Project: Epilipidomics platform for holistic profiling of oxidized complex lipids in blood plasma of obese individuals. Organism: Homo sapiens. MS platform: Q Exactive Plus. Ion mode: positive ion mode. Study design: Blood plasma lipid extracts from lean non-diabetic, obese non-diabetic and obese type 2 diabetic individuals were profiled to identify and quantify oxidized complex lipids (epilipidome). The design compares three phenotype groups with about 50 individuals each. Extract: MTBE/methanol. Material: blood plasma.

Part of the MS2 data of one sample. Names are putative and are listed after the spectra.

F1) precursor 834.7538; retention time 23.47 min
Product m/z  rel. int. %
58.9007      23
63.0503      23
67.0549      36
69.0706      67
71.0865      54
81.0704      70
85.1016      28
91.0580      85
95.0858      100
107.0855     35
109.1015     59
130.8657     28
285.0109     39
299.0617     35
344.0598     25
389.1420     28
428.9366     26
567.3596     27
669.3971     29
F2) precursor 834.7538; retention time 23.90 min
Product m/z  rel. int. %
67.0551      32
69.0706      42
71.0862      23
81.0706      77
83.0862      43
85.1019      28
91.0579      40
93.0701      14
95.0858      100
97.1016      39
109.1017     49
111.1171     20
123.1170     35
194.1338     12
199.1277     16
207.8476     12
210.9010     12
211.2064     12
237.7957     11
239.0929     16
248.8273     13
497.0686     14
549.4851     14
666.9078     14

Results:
F1 (834.7538): Likely formula C52H96O6 ([M+NH4]+, ion C52H100NO6+).
Peak assignments: 109.1015 C8H13+ | 107.0855 C8H11+ | 95.0858 C7H11+ | 85.1016 C6H13+ | 81.0704 C6H9+ | 71.0865 C5H11+ | 69.0706 C5H9+ | 67.0549 C5H7+
F2 (834.7538): Best ion formula, uncertain: C52H100NO6+.
Peak assignments: 239.0929 C12H15O5+ | 211.2064 C14H27O+ | 123.1170 C9H15+ | 111.1171 C8H15+ | 109.1017 C8H13+ | 97.1016 C7H13+ | 95.0858 C7H11+ | 93.0701 C7H9+ | 85.1019 C6H13+ | 83.0862 C6H11+ | 81.0706 C6H9+ | 71.0862 C5H11+ | 69.0706 C5H9+ | 67.0551 C5H7+
